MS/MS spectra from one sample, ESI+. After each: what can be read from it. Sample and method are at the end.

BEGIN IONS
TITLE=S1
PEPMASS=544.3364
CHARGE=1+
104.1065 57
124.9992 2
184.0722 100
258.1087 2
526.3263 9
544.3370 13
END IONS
Level 3: LPC 20:4 | C28H50NO7P | [M+H]+. tR 802 s.
Fragment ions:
  544.3370 C28H51NO7P+ (precursor)
  526.3263 C28H49NO6P+ (H2O lost)
  184.0722 C5H15NO4P+
  104.1065 C5H14NO+

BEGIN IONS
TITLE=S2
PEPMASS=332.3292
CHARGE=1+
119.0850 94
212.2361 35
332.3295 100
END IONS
The ion is C23H42N+. Class: Benzene and substituted derivatives. (p = 1.00). tR 803 s.
Fragment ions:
  332.3295 C23H42N+ (precursor)
  212.2361 C14H30N+
  119.0850 C9H11+

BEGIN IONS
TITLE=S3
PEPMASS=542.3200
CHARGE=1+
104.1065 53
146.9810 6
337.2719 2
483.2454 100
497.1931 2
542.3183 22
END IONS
Likely formula C26H50NO7P ([M+Na]+, ion C26H50NNaO7P+). Class: Glycerophospholipids. (p = 0.98). tR 812 s.
Fragment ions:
  542.3183 C26H50NNaO7P+ (precursor)
  483.2454 C23H41NaO7P+ (C3H9N lost)
  146.9810 C2H5NaO4P+
  104.1065 C5H14NO+

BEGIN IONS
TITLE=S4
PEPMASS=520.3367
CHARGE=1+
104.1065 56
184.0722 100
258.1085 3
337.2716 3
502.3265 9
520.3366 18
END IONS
Lipid: LPC 18:2 (C26H50NO7P, [M+H]+). tR 818 s.
Fragment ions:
  520.3366 C26H51NO7P+ (precursor)
  502.3265 C26H49NO6P+ (H2O lost)
  184.0722 C5H15NO4P+
  104.1065 C5H14NO+

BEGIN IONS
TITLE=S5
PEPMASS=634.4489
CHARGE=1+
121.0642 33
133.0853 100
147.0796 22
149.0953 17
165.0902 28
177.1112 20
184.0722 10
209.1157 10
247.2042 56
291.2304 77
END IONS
[M+NH4]+ of C33H60O10: Nonoxynol-9, CCCCCCCCCc1ccc(OCCOCCOCCOCCOCCOCCOCCOCCOCCO)cc1, or an isomer much like it. Class: Phenol ethers. (p = 0.96). tR 842 s.
Fragment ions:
  291.2304 C19H31O2+
  247.2042 C17H27O+
  209.1157 C12H17O3+
  177.1112 C8H17O4+
  165.0902 C10H13O2+
  149.0953 C10H13O+
  147.0796 C10H11O+
  133.0853 C6H13O3+
  121.0642 C8H9O+
Structure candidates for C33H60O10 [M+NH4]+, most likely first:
  Nonoxynol-9, CCCCCCCCCc1ccc(OCCOCCOCCOCCOCCOCCOCCOCCOCCO)cc1 (26%)
  CCC(C)CCC(CC)c1ccc(OCCOCCOCCOCCOCCOCCOCCOCCOCCO)cc1 (7%)
  CCC(C)CC(C)(CC)c1ccc(OCCOCCOCCOCCOCCOCCOCCOCCOCCO)cc1 (6%)
  CCCCCCC(C)(C)c1ccc(OCCOCCOCCOCCOCCOCCOCCOCCOCCO)cc1 (5%)
  other (56%)

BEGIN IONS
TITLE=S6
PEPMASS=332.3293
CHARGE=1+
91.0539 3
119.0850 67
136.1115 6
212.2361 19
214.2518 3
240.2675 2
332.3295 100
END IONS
The ion is C23H42N+. Class: Benzene and substituted derivatives. (p = 1.00). tR 868 s.
Fragment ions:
  332.3295 C23H42N+ (precursor)
  214.2518 C14H32N+
  212.2361 C14H30N+
  136.1115 C9H14N+
  119.0850 C9H11+

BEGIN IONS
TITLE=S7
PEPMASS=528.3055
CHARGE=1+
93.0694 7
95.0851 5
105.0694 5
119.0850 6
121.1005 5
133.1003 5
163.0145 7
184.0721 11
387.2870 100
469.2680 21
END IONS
The ion is C27H47NO7P+. Class: Glycerophospholipids. (p = 1.00). tR 915 s.
Fragment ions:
  469.2680 C25H42O6P+ (C2H5NO lost)
  387.2870 C25H39O3+
  184.0721 C5H15NO4P+
  163.0145 C5H8O4P+
  133.1003 C10H13+
  121.1005 C9H13+
  119.0850 C9H11+
  105.0694 C8H9+
  95.0851 C7H11+
  93.0694 C7H9+

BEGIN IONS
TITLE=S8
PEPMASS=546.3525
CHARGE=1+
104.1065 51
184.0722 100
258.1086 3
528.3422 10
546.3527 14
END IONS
LPC 20:3, C28H52NO7P, [M+H]+; lysophosphatidylcholine by its class-specific fragments. tR 929 s.
Fragment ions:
  546.3527 C28H53NO7P+ (precursor)
  528.3422 C28H51NO6P+ (H2O lost)
  184.0722 C5H15NO4P+
  104.1065 C5H14NO+

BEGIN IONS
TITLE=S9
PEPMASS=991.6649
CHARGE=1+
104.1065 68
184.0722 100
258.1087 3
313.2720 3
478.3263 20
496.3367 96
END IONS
The ion is C48H101N2O14P2+. Class: Glycerophospholipids. (p = 0.99). tR 956 s.
Fragment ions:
  496.3367 C24H51NO7P+
  478.3263 C24H49NO6P+
  184.0722 C5H15NO4P+
  104.1065 C5H14NO+

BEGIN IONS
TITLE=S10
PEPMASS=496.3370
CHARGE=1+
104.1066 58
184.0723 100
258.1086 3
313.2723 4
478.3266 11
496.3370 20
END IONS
Lipid: LPC 16:0 (C24H50NO7P, [M+H]+). tR 1003 s.
Fragment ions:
  496.3370 C24H51NO7P+ (precursor)
  478.3266 C24H49NO6P+ (H2O lost)
  184.0723 C5H15NO4P+
  104.1066 C5H14NO+

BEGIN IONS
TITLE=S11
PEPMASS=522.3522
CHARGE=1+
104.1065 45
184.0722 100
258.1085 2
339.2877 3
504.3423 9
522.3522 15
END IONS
Lipid: LPC 18:1 (C26H52NO7P, [M+H]+). tR 1004 s.
Fragment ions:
  522.3522 C26H53NO7P+ (precursor)
  504.3423 C26H51NO6P+ (H2O lost)
  184.0722 C5H15NO4P+
  104.1065 C5H14NO+

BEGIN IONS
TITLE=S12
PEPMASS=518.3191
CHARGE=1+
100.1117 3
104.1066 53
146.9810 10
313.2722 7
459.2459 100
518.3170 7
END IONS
Lipid LPC 16:0 (C24H50NO7P, [M+Na]+); chains and positions are not fixed. (p = 0.97). tR 1020 s.
Fragment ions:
  518.3170 C24H50NNaO7P+ (precursor)
  459.2459 C21H41NaO7P+ (C3H9N lost)
  313.2722 C19H37O3+
  146.9810 C2H5NaO4P+
  104.1066 C5H14NO+

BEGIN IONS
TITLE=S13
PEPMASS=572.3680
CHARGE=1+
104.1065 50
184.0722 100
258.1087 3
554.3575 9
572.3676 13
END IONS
LPC 22:4, C30H54NO7P, [M+H]+; lysophosphatidylcholine by its class-specific fragments. tR 1029 s.
Fragment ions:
  572.3676 C30H55NO7P+ (precursor)
  554.3575 C30H53NO6P+ (H2O lost)
  184.0722 C5H15NO4P+
  104.1065 C5H14NO+

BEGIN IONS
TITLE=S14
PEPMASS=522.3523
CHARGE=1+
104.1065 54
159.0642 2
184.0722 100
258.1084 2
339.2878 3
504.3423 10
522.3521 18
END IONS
lysophosphatidylcholine; LPC 18:1; C26H52NO7P; [M+H]+. tR 1067 s.
Fragment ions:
  522.3521 C26H53NO7P+ (precursor)
  504.3423 C26H51NO6P+ (H2O lost)
  184.0722 C5H15NO4P+
  104.1065 C5H14NO+

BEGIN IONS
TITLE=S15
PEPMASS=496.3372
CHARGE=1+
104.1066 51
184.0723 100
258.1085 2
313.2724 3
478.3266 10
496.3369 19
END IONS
Lipid: LPC 16:0 (C24H50NO7P, [M+H]+). tR 1068 s.
Fragment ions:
  496.3369 C24H51NO7P+ (precursor)
  478.3266 C24H49NO6P+ (H2O lost)
  184.0723 C5H15NO4P+
  104.1066 C5H14NO+

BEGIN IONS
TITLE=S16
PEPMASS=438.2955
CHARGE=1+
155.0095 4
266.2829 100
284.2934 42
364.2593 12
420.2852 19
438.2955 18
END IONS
[M+H]+ of LPE O-16:1, C21H44NO6P; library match, given at the level the spectrum supports. Belongs to ether lysophosphatidylethanolamine. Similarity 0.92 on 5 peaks. tR 1100 s.
Fragment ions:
  438.2955 C21H45NO6P+ (precursor)
  420.2852 C21H43NO5P+ (H2O lost)
  364.2593 C18H39NO4P+ (C3H6O2 lost)
  284.2934 C18H38NO+
  266.2829 C18H36N+
  155.0095 C3H8O5P+

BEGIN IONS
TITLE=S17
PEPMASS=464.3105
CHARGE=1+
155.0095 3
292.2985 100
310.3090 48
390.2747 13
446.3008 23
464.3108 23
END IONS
Lipid LPE O-18:2 (C23H46NO6P, [M+H]+); chains and positions are not fixed. (p = 0.95). tR 1158 s.
Fragment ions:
  464.3108 C23H47NO6P+ (precursor)
  446.3008 C23H45NO5P+ (H2O lost)
  390.2747 C20H41NO4P+ (C3H6O2 lost)
  310.3090 C20H40NO+
  292.2985 C20H38N+

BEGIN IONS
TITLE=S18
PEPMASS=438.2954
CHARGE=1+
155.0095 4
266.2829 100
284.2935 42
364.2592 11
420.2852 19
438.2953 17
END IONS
[M+H]+ of LPE O-16:1, C21H44NO6P; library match, given at the level the spectrum supports. Class: ether lysophosphatidylethanolamine. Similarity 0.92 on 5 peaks. tR 1167 s.
Fragment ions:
  438.2953 C21H45NO6P+ (precursor)
  420.2852 C21H43NO5P+ (H2O lost)
  364.2592 C18H39NO4P+ (C3H6O2 lost)
  284.2935 C18H38NO+
  266.2829 C18H36N+
  155.0095 C3H8O5P+

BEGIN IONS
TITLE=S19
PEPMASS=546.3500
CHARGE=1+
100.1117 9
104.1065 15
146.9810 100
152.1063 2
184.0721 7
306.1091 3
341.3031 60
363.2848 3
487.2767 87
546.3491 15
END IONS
[M+Na]+ of LPC 18:0, C26H54NO7P; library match, given at the level the spectrum supports. Class: lysophosphatidylcholine. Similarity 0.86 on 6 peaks. tR 1229 s.
Fragment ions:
  546.3491 C26H54NNaO7P+ (precursor)
  487.2767 C23H45NaO7P+ (C3H9N lost)
  341.3031 C21H41O3+
  146.9810 C2H5NaO4P+
  104.1065 C5H14NO+
  100.1117 C6H14N+

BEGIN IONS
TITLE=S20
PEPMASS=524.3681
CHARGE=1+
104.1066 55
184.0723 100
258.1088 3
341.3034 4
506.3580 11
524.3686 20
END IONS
lysophosphatidylcholine; LPC 18:0; C26H54NO7P; [M+H]+. tR 1260 s.
Fragment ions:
  524.3686 C26H55NO7P+ (precursor)
  506.3580 C26H53NO6P+ (H2O lost)
  184.0723 C5H15NO4P+
  104.1066 C5H14NO+

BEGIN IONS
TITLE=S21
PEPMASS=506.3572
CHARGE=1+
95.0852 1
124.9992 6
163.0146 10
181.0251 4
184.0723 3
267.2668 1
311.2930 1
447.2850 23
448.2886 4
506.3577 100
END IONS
Lipid LPC O-18:2 (C26H52NO6P, [M+H]+), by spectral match. (ether lysophosphatidylcholine). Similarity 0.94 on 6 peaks. tR 1274 s.
Fragment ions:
  506.3577 C26H53NO6P+ (precursor)
  447.2850 C23H44O6P+ (C3H9N lost)
  184.0723 C5H15NO4P+
  181.0251 C5H10O5P+
  163.0146 C5H8O4P+
  124.9992 C2H6O4P+

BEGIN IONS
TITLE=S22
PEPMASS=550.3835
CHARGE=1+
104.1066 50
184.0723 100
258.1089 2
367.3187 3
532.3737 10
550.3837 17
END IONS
[M+H]+ of LPC 20:1, C28H56NO7P (rule-based lipid annotation). tR 1302 s.
Fragment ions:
  550.3837 C28H57NO7P+ (precursor)
  532.3737 C28H55NO6P+ (H2O lost)
  184.0723 C5H15NO4P+
  104.1066 C5H14NO+

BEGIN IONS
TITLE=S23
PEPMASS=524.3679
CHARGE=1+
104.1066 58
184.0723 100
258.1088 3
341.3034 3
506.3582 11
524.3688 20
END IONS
Level 3: LPC 18:0 | C26H54NO7P | [M+H]+. tR 1327 s.
Fragment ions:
  524.3688 C26H55NO7P+ (precursor)
  506.3582 C26H53NO6P+ (H2O lost)
  184.0723 C5H15NO4P+
  104.1066 C5H14NO+

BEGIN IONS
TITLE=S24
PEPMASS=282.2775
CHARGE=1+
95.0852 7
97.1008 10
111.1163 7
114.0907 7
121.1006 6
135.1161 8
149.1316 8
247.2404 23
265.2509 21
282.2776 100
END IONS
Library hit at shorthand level: FA 18:1 amide | C18H35NO | [M+H]+. (fatty acid amide). tR 1331 s.
Fragment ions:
  282.2776 C18H36NO+ (precursor)
  265.2509 C18H33O+ (NH3 lost)
  247.2404 C18H31+ (H2O + NH3 lost)
  149.1316 C11H17+
  135.1161 C10H15+
  121.1006 C9H13+
  114.0907 C6H12NO+
  111.1163 C8H15+
  97.1008 C7H13+
  95.0852 C7H11+

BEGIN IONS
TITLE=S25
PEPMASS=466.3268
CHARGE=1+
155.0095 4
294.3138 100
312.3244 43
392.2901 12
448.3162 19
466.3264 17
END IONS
Likely formula C23H48NO6P ([M+H]+, ion C23H49NO6P+). Class: Glycerophospholipids. (p = 0.98). tR 1412 s.
Fragment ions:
  466.3264 C23H49NO6P+ (precursor)
  448.3162 C23H47NO5P+ (H2O lost)
  392.2901 C20H43NO4P+ (C3H6O2 lost)
  312.3244 C20H42NO+
  294.3138 C20H40N+
  155.0095 C3H8O5P+

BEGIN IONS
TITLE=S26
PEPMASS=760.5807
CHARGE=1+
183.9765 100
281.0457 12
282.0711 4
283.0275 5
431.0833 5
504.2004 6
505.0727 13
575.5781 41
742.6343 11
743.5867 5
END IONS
The ion is C42H83NO8P+. Class: Glycerophospholipids. (p = 0.97). tR 1501 s.
Fragment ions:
  282.0711 C9H17NO7P+

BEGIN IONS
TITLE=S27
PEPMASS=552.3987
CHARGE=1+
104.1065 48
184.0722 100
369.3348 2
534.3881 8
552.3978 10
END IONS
LPC 20:0, C28H58NO7P, [M+H]+; lysophosphatidylcholine by its class-specific fragments. tR 1576 s.
Fragment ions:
  552.3978 C28H59NO7P+ (precursor)
  534.3881 C28H57NO6P+ (H2O lost)
  184.0722 C5H15NO4P+
  104.1065 C5H14NO+

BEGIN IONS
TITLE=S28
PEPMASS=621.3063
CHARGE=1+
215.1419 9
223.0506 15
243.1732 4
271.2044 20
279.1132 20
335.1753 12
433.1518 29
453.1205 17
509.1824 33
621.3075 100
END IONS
Likely formula C33H50O7P2 ([M+H]+, ion C33H51O7P2+). Class: Benzene and substituted derivatives. (p = 0.96). tR 1881 s.
Fragment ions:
  621.3075 C33H51O7P2+ (precursor)
  509.1824 C25H35O7P2+
  453.1205 C21H27O7P2+
  433.1518 C19H31O7P2+
  335.1753 C19H28O3P+
  279.1132 C15H20O3P+
  271.2044 C19H27O+
  243.1732 C17H23O+
  223.0506 C11H12O3P+
  215.1419 C15H19O+
Structure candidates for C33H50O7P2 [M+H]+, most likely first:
  CC(C)(C)c1ccc(OP2OCC3(CO2)COP(=O)(Oc2ccc(C(C)(C)C)cc2C(C)(C)C)OC3)c(C(C)(C)C)c1 (30%)
  CC(C)(C)c1ccc(OP2(=O)OCC3(CO2)COP(=O)(c2ccc(C(C)(C)C)cc2C(C)(C)C)OC3)c(C(C)(C)C)c1 (in silico) (4%)
  other (66%)

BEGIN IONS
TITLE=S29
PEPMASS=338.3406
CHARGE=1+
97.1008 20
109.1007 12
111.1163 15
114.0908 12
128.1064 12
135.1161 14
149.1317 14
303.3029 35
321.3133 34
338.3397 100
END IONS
Likely formula C22H43NO ([M+H]+, ion C22H44NO+). Class: Fatty Acyls. (p = 0.98). tR 1972 s.
Fragment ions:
  338.3397 C22H44NO+ (precursor)
  321.3133 C22H41O+ (NH3 lost)
  303.3029 C22H39+ (H2O + NH3 lost)
  149.1317 C11H17+
  135.1161 C10H15+
  128.1064 C7H14NO+
  114.0908 C6H12NO+
  111.1163 C8H15+
  109.1007 C8H13+
  97.1008 C7H13+

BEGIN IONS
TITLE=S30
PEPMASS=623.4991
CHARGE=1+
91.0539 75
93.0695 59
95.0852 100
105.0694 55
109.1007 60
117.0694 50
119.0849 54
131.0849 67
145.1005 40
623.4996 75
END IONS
Likely formula C41H68O5 ([M+H-H2O]+, ion C41H67O4+). Class: Glycerolipids. (p = 0.96). tR 2088 s.
Fragment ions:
  623.4996 C41H67O4+ (precursor)
  145.1005 C11H13+
  131.0849 C10H11+
  119.0849 C9H11+
  117.0694 C9H9+
  109.1007 C8H13+
  105.0694 C8H9+
  95.0852 C7H11+
  93.0695 C7H9+
  91.0539 C7H7+

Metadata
Sample origin: Mus musculus
MS platform: LTQ Orbitrap Velos
Run details: method: lipidomics LC-MS/MS positive mode, LTQ Orbitrap Velos; material: lung; time: 2 days
Dataset: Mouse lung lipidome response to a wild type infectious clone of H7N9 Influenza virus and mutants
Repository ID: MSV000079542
